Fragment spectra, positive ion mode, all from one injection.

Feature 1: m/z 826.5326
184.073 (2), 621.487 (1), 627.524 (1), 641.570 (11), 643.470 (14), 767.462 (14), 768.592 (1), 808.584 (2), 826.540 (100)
C46H78NNaO8P+; most likely C46H78NO8P as [M+Na]+. No structure assigned. Class: Glycerophospholipids. tR 5.5 min.
Peak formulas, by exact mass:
767.462 = C43H69NaO8P+ (C3H9N lost)
826.540 = precursor

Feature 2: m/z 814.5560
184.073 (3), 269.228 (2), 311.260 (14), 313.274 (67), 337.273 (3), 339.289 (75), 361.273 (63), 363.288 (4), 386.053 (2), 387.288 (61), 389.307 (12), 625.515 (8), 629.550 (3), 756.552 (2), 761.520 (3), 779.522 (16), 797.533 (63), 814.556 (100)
C44H81NO10P+; most likely C44H77O10P as [M+NH4]+. No structure assigned. Class: Glycerophospholipids. tR 5.1 min.
Peak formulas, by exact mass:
184.073 = C5H15NO4P+
311.260 = C19H35O3+
313.274 = C19H37O3+
337.273 = C21H37O3+
339.289 = C21H39O3+
361.273 = C23H37O3+
363.288 = C23H39O3+
387.288 = C25H39O3+
389.307 = C25H41O3+
779.522 = C44H76O9P+ (H2O + NH3 lost)
797.533 = C44H78O10P+ (NH3 lost)
814.556 = precursor

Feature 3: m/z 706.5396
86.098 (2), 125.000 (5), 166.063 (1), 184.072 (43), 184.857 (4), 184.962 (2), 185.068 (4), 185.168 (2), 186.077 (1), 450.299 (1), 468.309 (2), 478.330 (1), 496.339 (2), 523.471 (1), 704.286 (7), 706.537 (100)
PC 30:0, C38H76NO8P, [M+H]+; phosphatidylcholine by its class-specific fragments. tR 5.8 min.
Peak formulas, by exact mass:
125.000 = C2H6O4P+
184.072 = C5H15NO4P+
468.309 = C22H47NO7P+
496.339 = C24H51NO7P+
706.537 = precursor

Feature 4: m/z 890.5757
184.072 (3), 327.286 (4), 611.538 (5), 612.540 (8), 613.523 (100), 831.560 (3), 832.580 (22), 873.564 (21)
Composition C46H85NO13P+; not identified further. Class: Glycerophospholipids. tR 5.7 min.
Peak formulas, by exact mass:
611.538 = C41H71O3+
613.523 = C43H67NO+•

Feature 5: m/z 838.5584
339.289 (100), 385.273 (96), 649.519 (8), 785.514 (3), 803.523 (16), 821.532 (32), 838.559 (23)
Best ion formula, uncertain: C46H81NO10P+. tR 5.1 min.
Peak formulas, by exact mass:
339.289 = C21H39O3+
803.523 = C46H76O9P+ (H2O + NH3 lost)
821.532 = C46H78O10P+ (NH3 lost)
838.559 = precursor

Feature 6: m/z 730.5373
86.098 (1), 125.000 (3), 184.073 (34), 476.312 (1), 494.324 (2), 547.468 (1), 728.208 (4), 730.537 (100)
PC 32:2, C40H76NO8P, [M+H]+; phosphatidylcholine by its class-specific fragments. Sum composition; the individual chains are not resolved. tR 5.4 min.
Peak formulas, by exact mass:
125.000 = C2H6O4P+
184.073 = C5H15NO4P+
476.312 = C24H47NO6P+
494.324 = C24H49NO7P+
730.537 = precursor

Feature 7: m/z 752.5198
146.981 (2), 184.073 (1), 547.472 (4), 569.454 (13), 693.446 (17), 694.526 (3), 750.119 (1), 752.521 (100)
C40H76NNaO8P+; most likely C40H76NO8P as [M+Na]+. No structure assigned. Class: Glycerophospholipids. tR 5.5 min.
Peak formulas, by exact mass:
146.981 = C2H5NaO4P+
693.446 = C37H67NaO8P+ (C3H9N lost)
752.521 = precursor

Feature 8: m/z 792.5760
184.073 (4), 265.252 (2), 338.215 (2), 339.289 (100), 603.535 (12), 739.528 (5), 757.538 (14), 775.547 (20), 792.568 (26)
C42H83NO10P+; most likely C42H79O10P as [M+NH4]+. No structure assigned. Class: Glycerophospholipids. tR 5.7 min.
Peak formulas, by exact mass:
339.289 = C21H39O3+
603.535 = C39H71O4+ (C3H12NO6P lost)
739.528 = C42H76O8P+ (2 H2O + NH3 lost)
757.538 = C42H78O9P+ (H2O + NH3 lost)
775.547 = C42H80O10P+ (NH3 lost)
792.568 = precursor

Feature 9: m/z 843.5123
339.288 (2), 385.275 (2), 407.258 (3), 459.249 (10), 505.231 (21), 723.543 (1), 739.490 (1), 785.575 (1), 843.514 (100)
C46H77NaO10P+; most likely C46H77O10P as [M+Na]+. No structure assigned. Class: Glycerophospholipids. tR 5.2 min.
Peak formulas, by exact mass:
385.275 = C25H37O3+
407.258 = C27H35O3+
505.231 = C25H39NaO7P+
843.514 = precursor

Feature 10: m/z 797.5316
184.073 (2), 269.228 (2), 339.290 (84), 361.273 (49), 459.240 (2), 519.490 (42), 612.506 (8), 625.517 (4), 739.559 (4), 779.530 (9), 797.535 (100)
Best ion formula, uncertain: C44H78O10P+. tR 5.3 min.
Peak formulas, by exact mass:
339.290 = C21H39O3+
361.273 = C23H37O3+
797.535 = precursor

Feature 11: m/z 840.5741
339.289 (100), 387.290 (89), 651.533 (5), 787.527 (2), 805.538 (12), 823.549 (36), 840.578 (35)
C46H83NO10P+; most likely C46H79O10P as [M+NH4]+. No structure assigned. Class: Glycerophospholipids. tR 5.4 min.
Peak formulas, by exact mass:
339.289 = C21H39O3+
387.290 = C25H39O3+
805.538 = C46H78O9P+ (H2O + NH3 lost)
823.549 = C46H80O10P+ (NH3 lost)
840.578 = precursor

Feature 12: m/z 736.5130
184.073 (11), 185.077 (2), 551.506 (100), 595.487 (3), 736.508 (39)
[M+H]+ of PS 32:0, C38H74NO10P (rule-based lipid annotation). tR 5.7 min.
Peak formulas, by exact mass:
551.506 = C35H67O4+ (C3H8NO6P lost)
736.508 = precursor

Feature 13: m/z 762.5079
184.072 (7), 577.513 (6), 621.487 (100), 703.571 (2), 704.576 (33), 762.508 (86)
Composition C43H73NO8P+; not identified further. Class: Glycerophospholipids. tR 5.7 min.
Peak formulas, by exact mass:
184.072 = C5H15NO4P+
621.487 = C41H65O4+ (C2H8NO4P lost)
762.508 = precursor

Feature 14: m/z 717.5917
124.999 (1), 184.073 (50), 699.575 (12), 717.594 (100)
SM 35:1;O2, C40H81N2O6P, [M+H]+; sphingomyelin by its class-specific fragments. tR 5.7 min.
Peak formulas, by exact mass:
184.073 = C5H15NO4P+
699.575 = C40H80N2O5P+ (H2O lost)
717.594 = precursor

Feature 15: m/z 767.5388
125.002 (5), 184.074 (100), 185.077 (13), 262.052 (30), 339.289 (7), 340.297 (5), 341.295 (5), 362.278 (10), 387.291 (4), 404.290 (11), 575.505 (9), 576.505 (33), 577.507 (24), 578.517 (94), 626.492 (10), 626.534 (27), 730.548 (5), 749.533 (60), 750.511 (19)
No confident match or formula. tR 5.4 min.

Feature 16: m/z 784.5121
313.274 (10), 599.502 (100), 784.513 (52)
Composition C42H75NO10P+; not identified further. Class: Glycerophospholipids. tR 5.4 min.
Peak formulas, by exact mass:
313.274 = C19H37O3+
599.502 = C39H67O4+ (C3H8NO6P lost)
784.513 = precursor

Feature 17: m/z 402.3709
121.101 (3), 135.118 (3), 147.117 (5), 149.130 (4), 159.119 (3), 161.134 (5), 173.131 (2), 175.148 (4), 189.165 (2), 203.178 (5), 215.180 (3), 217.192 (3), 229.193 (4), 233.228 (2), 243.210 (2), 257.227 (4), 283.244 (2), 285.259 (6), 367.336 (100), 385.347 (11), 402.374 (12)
Composition C27H48NO+; not identified further. Class: Steroids and steroid derivatives. tR 5.3 min.
Peak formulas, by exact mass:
147.117 = C11H15+
203.178 = C15H23+ (C12H25NO lost)
257.227 = C19H29+ (C8H19NO lost)
285.259 = C21H33+ (C6H15NO lost)
367.336 = C27H43+ (H2O + NH3 lost)
385.347 = C27H45O+ (NH3 lost)
402.374 = precursor

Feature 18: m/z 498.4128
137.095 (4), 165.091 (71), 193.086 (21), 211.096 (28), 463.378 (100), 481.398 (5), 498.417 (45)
C29H56NO5+; most likely C29H52O5 as [M+NH4]+. No structure assigned. tR 5.2 min.
Peak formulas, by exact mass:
137.095 = C9H13O+
165.091 = C10H13O2+
193.086 = C11H13O3+
211.096 = C11H15O4+
463.378 = C29H51O4+ (H2O + NH3 lost)
498.417 = precursor

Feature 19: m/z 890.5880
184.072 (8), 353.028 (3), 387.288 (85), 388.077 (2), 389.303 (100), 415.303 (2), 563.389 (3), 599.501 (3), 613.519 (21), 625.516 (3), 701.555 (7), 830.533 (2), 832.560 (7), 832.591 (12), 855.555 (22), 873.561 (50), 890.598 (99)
C50H85NO10P+; most likely C50H81O10P as [M+NH4]+. No structure assigned. Class: Glycerophospholipids. tR 5.4 min.
Peak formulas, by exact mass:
387.288 = C25H39O3+
389.303 = C25H41O3+
613.519 = C40H69O4+
855.555 = C50H80O9P+ (H2O + NH3 lost)
873.561 = C50H82O10P+ (NH3 lost)
890.598 = precursor

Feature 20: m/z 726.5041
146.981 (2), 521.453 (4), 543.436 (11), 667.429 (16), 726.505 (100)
[M+Na]+ of PC 30:1, C38H74NO8P. tR 5.3 min.
Peak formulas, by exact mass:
146.981 = C2H5NaO4P+
543.436 = C33H60NaO4+ (C5H14NO4P lost)
667.429 = C35H65NaO8P+ (C3H9N lost)
726.505 = precursor

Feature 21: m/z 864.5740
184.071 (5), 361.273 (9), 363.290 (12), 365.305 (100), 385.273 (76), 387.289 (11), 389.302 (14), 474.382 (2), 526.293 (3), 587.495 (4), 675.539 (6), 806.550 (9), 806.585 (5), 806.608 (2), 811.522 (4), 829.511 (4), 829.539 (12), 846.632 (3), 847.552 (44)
Best ion formula, uncertain: C48H83NO10P+. tR 5.3 min.
Peak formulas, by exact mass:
361.273 = C23H37O3+
363.290 = C23H39O3+
365.305 = C23H41O3+
387.289 = C25H39O3+
829.539 = C48H78O9P+ (H2O + NH3 lost)
847.552 = C48H80O10P+ (NH3 lost)

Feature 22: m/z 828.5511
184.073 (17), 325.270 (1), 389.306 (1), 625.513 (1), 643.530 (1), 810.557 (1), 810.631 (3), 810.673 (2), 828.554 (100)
PC 40:9, C48H78NO8P, [M+H]+; phosphatidylcholine by its class-specific fragments. tR 5.3 min.
Peak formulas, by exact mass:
184.073 = C5H15NO4P+
389.306 = C25H41O3+
643.530 = C41H71O5+ (C7H8NO3P lost)
828.554 = precursor

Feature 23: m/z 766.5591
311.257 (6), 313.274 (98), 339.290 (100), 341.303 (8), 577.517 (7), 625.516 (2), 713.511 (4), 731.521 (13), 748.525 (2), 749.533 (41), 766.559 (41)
C40H81NO10P+; most likely C40H77O10P as [M+NH4]+. No structure assigned. Class: Glycerophospholipids. tR 5.6 min.
Peak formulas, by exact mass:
311.257 = C19H35O3+
313.274 = C19H37O3+
339.290 = C21H39O3+
341.303 = C21H41O3+
577.517 = C37H69O4+ (C3H12NO6P lost)
731.521 = C40H76O9P+ (H2O + NH3 lost)
749.533 = C40H78O10P+ (NH3 lost)
766.559 = precursor

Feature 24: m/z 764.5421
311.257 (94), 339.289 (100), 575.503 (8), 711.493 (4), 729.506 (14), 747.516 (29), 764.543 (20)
Best ion formula, uncertain: C40H79NO10P+. tR 5.1 min.
Peak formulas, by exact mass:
311.257 = C19H35O3+
339.289 = C21H39O3+
575.503 = C37H67O4+ (C3H12NO6P lost)
711.493 = C40H72O8P+ (2 H2O + NH3 lost)
729.506 = C40H74O9P+ (H2O + NH3 lost)
747.516 = C40H76O10P+ (NH3 lost)
764.543 = precursor

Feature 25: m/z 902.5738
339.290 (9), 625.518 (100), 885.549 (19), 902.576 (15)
C47H85NO13P+; most likely C47H81O13P as [M+NH4]+. No structure assigned. Class: Glycerophospholipids. tR 5.4 min.
Peak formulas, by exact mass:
339.290 = C21H39O3+
885.549 = C47H82O13P+ (NH3 lost)
902.576 = precursor

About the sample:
Organism or sample type: Mus musculus
Material: macrophages
Method: QTOF positive mode
Genotype: RAGE knockout
Treatment: adipocyte conditioned medium, palmitate + oleate
Data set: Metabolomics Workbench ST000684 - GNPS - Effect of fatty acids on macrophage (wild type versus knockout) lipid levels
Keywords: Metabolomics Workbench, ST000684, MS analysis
